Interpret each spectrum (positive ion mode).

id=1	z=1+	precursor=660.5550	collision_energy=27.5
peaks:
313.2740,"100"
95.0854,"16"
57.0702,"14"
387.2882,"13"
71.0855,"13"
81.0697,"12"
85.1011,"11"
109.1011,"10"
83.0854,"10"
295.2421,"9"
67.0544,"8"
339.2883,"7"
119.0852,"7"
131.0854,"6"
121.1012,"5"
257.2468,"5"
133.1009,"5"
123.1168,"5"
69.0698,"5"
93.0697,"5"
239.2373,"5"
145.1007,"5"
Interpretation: [M+NH4]+ of DG 16:0_22:5, C41H70O5 (rule-based lipid annotation). RT = 1244 s

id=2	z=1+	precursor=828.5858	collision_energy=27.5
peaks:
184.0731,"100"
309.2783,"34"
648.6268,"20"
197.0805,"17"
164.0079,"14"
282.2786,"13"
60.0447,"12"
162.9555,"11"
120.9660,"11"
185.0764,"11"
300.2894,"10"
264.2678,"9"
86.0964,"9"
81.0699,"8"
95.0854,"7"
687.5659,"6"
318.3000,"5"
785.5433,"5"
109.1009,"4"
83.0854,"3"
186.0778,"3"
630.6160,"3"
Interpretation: The ion is C44H88KNO8P+. Likely class: Glycerophospholipids. This ion alone may not settle the call. Estimated probability 0.94. RT = 1245 s

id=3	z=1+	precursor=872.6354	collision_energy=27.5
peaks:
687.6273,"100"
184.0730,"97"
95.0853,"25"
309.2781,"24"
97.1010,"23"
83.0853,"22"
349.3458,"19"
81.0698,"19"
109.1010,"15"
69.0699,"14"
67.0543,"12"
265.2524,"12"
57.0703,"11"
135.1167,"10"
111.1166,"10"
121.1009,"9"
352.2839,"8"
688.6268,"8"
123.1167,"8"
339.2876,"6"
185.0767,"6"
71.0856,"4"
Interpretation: Fragments are those of a phosphatidylserine. Mass fits PS 42:2, C48H90NO10P, as [M+H]+. RT = 1246 s

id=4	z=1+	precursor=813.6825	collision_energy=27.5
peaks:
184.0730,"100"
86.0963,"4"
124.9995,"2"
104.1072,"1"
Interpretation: Likely formula C47H93N2O6P ([M+H]+, ion C47H94N2O6P+). Likely class: Sphingolipids. Estimated probability 0.99. RT = 1247 s

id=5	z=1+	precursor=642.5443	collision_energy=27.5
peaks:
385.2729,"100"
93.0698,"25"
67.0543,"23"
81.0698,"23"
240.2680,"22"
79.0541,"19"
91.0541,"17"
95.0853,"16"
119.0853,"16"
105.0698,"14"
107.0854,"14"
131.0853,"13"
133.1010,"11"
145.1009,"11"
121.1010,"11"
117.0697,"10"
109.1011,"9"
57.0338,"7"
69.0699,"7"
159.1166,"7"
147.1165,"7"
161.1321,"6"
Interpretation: The ion is C41H72NO4+. Estimated probability 0.99. RT = 1247 s

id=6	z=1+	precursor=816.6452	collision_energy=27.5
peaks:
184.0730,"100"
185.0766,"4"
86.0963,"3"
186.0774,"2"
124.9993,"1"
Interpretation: Lipid: PC 38:1 (C46H90NO8P, [M+H]+). RT = 1248 s

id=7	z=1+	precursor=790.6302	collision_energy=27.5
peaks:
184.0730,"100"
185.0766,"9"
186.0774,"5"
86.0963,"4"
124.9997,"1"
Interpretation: Fragments are those of a phosphatidylcholine. Mass fits PC 36:0, C44H88NO8P, as [M+H]+. RT = 1248 s

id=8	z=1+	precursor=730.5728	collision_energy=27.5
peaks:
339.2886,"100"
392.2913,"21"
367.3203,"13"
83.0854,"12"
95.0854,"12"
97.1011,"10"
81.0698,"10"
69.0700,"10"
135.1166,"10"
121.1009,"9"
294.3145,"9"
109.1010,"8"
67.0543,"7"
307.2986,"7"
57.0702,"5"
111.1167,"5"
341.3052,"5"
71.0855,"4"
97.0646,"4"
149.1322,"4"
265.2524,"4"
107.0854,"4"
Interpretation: The ion is C41H81NO7P+. Likely class: Glycerophospholipids. Estimated probability 1.00. RT = 1248 s

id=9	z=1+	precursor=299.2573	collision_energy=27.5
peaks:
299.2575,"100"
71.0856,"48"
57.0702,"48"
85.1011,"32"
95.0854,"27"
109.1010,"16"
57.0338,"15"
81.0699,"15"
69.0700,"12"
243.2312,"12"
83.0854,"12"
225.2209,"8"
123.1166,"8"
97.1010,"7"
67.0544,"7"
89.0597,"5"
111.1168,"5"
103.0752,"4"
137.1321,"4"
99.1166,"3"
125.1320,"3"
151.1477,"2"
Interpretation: The ion is C18H35O3+. Likely class: Glycerolipids. Estimated probability 1.00. RT = 1249 s

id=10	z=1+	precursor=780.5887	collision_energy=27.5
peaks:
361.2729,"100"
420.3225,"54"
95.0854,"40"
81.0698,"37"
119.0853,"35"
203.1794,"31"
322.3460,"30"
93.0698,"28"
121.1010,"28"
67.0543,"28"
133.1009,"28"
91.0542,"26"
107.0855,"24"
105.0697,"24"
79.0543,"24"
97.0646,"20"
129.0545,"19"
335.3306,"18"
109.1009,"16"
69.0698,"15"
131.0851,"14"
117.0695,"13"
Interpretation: The ion is C45H83NO7P+. Likely class: Glycerophospholipids. Estimated probability 1.00. RT = 1249 s

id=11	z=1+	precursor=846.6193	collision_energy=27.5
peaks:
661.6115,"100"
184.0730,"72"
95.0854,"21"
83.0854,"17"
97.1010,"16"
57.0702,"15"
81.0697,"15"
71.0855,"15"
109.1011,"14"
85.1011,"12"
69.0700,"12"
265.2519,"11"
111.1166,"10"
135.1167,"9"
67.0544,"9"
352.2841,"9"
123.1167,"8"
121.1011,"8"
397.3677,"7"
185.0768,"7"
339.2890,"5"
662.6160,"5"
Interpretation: Lipid: PS 40:1 (C46H88NO10P, [M+H]+). RT = 1250 s

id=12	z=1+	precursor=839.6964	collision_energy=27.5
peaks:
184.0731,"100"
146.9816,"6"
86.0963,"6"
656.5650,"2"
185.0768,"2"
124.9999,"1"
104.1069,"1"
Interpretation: Likely formula C49H95N2O6P ([M+H]+, ion C49H96N2O6P+). Estimated probability 0.96. RT = 1250 s

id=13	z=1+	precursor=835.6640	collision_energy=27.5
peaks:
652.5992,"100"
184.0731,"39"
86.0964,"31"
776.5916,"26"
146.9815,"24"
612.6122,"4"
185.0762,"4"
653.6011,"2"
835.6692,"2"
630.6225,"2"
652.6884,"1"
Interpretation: Likely formula C47H93N2O6P ([M+Na]+, ion C47H93N2NaO6P+). Likely class: Sphingolipids. Estimated probability 0.95. RT = 1251 s

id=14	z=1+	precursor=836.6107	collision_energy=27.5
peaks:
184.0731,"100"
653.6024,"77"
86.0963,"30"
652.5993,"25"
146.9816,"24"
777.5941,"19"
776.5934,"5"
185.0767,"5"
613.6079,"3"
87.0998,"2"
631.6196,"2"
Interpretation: Lipid PC 40:5 (C48H86NO8P, [M+H]+); chains and positions are not fixed. Estimated probability 0.94. RT = 1251 s

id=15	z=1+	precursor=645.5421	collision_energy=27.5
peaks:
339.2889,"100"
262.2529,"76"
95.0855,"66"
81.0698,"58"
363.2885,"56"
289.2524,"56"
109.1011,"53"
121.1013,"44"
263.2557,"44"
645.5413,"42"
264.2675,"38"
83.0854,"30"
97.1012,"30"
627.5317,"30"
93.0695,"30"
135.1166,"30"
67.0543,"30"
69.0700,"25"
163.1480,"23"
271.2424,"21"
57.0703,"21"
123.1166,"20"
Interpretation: Likely formula C41H72O5 ([M+H]+, ion C41H73O5+). Likely class: Glycerolipids. Estimated probability 0.95. RT = 1252 s

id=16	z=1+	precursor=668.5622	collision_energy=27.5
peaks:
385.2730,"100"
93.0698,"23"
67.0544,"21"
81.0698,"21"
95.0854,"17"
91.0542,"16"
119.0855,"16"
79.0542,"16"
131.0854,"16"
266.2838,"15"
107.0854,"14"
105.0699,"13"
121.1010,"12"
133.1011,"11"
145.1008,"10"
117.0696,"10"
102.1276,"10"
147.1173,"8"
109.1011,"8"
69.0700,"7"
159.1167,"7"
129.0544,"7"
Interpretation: Tentative composition C43H74NO4+. This ion alone may not settle the call. Estimated probability 0.84. RT = 1254 s

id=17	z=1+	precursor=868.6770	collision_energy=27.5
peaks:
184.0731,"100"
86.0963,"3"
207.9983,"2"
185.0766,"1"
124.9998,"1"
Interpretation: Lipid: PC 42:3 (C50H94NO8P, [M+H]+). Only the total of carbons and double bonds is known. RT = 1255 s

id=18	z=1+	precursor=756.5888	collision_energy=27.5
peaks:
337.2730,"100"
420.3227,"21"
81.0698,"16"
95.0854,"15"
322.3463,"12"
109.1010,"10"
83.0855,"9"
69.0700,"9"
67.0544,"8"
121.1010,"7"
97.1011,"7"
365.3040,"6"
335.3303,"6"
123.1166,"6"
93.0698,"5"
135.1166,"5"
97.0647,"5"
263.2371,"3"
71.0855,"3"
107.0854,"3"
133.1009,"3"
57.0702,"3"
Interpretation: The ion is C43H83NO7P+. Likely class: Glycerophospholipids. Estimated probability 0.99. RT = 1255 s

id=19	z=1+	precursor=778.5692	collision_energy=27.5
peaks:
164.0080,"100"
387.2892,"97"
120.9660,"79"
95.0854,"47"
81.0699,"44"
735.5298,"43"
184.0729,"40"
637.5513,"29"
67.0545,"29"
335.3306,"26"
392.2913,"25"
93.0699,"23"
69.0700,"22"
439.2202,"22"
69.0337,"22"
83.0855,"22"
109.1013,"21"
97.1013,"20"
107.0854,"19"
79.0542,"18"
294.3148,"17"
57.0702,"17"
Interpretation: The ion is C43H82NNaO7P+. Likely class: Glycerophospholipids. This ion alone may not settle the call. Estimated probability 0.96. RT = 1255 s

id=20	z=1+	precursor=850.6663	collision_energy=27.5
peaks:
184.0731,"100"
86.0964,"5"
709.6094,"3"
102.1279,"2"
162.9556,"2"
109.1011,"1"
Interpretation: ether phosphatidylcholine; PC O-42:5; C50H92NO7P; [M+H]+. RT = 1256 s

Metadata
MS platform: Thermo Q Exactive Orbitrap
This injection: run type: pooled QC; method: positive mode; genotype: WT; chromatography: Reversed phase; Imtakt Cadenza CD-C18 (150 x 2.1mm, 3um); sample source: Heart
Study: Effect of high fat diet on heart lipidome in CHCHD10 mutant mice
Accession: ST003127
